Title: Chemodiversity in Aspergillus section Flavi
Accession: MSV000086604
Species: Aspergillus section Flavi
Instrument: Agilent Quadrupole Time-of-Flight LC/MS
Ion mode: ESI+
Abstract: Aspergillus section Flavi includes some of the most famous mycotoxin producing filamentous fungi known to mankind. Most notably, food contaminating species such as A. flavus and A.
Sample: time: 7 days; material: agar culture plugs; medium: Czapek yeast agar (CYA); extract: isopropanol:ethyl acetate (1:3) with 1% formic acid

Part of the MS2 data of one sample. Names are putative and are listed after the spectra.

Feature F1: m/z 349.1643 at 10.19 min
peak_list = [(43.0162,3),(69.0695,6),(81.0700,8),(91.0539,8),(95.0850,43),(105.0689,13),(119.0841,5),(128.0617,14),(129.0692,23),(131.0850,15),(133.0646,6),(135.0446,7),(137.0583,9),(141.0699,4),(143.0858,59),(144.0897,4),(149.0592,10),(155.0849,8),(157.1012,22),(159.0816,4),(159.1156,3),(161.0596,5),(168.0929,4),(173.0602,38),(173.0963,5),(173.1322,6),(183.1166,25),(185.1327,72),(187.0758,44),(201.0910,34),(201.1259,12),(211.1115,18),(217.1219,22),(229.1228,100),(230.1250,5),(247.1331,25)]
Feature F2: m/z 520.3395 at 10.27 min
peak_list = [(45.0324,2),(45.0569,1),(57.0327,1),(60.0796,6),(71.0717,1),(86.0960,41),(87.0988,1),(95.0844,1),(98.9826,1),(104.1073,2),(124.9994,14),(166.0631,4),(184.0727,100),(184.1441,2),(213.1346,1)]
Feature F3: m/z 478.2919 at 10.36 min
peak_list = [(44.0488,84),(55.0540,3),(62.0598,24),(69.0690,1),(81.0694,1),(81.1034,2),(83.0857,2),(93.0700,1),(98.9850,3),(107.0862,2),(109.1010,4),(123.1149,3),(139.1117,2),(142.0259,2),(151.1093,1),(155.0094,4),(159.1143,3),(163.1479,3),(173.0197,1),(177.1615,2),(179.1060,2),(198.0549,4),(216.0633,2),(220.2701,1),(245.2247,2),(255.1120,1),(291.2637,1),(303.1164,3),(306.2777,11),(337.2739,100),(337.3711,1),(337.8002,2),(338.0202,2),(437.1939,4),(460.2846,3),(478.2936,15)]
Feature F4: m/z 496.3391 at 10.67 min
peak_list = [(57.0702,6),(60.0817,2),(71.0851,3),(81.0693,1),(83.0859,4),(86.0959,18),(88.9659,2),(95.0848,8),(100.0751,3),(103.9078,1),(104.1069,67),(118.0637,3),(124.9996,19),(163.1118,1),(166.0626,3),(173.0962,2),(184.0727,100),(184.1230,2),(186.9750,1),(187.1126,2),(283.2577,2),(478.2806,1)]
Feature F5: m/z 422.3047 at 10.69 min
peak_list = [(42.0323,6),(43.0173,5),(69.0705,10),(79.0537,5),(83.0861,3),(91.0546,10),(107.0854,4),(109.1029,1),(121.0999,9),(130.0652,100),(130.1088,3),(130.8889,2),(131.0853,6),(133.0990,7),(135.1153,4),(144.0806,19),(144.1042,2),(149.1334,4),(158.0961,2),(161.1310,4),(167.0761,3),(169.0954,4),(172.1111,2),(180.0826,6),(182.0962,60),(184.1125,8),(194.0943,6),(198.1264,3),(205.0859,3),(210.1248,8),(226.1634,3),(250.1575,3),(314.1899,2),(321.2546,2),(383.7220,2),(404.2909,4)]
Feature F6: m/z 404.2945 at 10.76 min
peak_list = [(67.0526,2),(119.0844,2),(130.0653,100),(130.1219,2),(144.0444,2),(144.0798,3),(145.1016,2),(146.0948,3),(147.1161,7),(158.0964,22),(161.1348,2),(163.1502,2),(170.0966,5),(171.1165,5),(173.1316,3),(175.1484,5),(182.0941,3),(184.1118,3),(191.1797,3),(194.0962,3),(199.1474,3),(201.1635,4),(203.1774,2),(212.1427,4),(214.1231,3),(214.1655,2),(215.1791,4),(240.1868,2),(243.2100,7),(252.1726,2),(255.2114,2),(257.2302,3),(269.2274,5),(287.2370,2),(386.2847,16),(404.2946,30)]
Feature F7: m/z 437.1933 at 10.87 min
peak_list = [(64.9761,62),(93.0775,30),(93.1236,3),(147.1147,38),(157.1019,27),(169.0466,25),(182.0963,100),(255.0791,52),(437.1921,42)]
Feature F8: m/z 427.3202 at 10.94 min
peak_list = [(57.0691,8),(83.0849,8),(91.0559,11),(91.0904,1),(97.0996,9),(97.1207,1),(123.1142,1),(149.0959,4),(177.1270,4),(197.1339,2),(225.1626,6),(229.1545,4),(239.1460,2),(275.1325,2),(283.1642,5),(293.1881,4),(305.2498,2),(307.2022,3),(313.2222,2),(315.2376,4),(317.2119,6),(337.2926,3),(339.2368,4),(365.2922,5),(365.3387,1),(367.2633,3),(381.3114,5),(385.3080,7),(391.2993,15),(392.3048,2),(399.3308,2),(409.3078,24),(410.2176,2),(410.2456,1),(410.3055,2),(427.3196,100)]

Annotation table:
F1 (349.1643): Ion formula C19H25O6+; adduct and structure open.
Peaks: 247.1331 C15H19O3+; 229.1228 C15H17O2+; 217.1219 C14H17O2+; 211.1115 C15H15O+; 201.1259 C14H17O+; 201.0910 C13H13O2+; 187.0758 C12H11O2+; 185.1327 C14H17+; 183.1166 C14H15+; 173.1322 C13H17+; 173.0963 C12H13O+; 173.0602 C11H9O2+; 161.0596 C10H9O2+; 157.1012 C12H13+; 155.0849 C12H11+; 149.0592 C9H9O2+; 143.0858 C11H11+; 141.0699 C11H9+; 135.0446 C8H7O2+; 133.0646 C9H9O+; 131.0850 C10H11+; 129.0692 C10H9+; 128.0617 C10H8+•; 105.0689 C8H9+; 95.0850 C7H11+; 91.0539 C7H7+; 81.0700 C6H9+; 69.0695 C5H9+
F2 (520.3395): Fragments are those of a lysophosphatidylcholine. Mass fits LPC 18:2, C26H50NO7P, as [M+H]+. The chain is known only by its carbons and double bonds.
Peaks: 184.0727 C5H15NO4P+; 124.9994 C2H6O4P+; 86.0960 C5H12N+
F3 (478.2919): [M+H]+ of LPE 18:2, C23H44NO7P (rule-based lipid annotation). Double-bond position and branching are not determined.
Peaks: 478.2936 C23H45NO7P+ (precursor); 337.2739 C21H37O3+; 306.2777 C20H36NO+; 198.0549 C12H8NO2+; 62.0598 C2H8NO+; 44.0488 C2H6N+
F4 (496.3391): lysophosphatidylcholine; LPC 16:0; C24H50NO7P; [M+H]+. The spectrum gives chain length, not branching or attachment site.
Peaks: 184.0727 C5H15NO4P+; 124.9996 C2H6O4P+; 104.1069 C5H14NO+; 95.0848 C7H11+; 86.0959 C5H12N+; 57.0702 C4H9+
F5 (422.3047): Ion formula C28H40NO2+; adduct and structure open.
Structure candidates, most likely first: Paspaline, CC(C)(O)C1CCC2(C)C(CCC3(C)C2CCC2Cc4c([nH]c5ccccc45)C23C)O1 as [M+H]+: 32%; Asporyzin C, CC(C)(O)C=CCC1(C)C(O)CCC2(C)C1CCC1Cc3c([nH]c4ccccc34)C12C as [M+H]+: 11%; Penijanthine C, CC(C)(O)C(O)CCC1(C)C(O)CCC2(C)C1CCC1Cc3c([nH]c4ccccc34)C12C as [M+H-H2O]+: 4%; other: 53%
Peaks: 184.1125 C13H14N+; 182.0962 C13H12N+; 144.0806 C10H10N+; 131.0853 C10H11+; 130.0652 C9H8N+; 91.0546 C7H7+; 79.0537 C6H7+; 69.0705 C5H9+; 43.0173 C2H3O+
F6 (404.2945): Ion formula C28H38NO+; adduct and structure open.
Peaks: 404.2946 C28H38NO+ (precursor); 386.2847 C28H36N+ (loss of H2O); 243.2100 C18H27+; 201.1635 C15H21+; 175.1484 C13H19+; 171.1165 C13H15+; 170.0966 C12H12N+; 158.0964 C11H12N+; 147.1161 C11H15+; 130.0653 C9H8N+
F7 (437.1933): Unknown.
F8 (427.3202): Ion formula C28H43O3+; adduct and structure open.
Peaks: 427.3196 C28H43O3+ (precursor); 409.3078 C28H41O2+ (loss of H2O); 391.2993 C28H39O+ (loss of 2 H2O); 385.3080 C26H41O2+ (loss of C2H2O); 367.2633 C25H35O2+ (loss of C3H8O); 317.2119 C20H29O3+; 225.1626 C17H21+; 177.1270 C12H17O+; 149.0959 C10H13O+; 83.0849 C6H11+; 57.0691 C4H9+
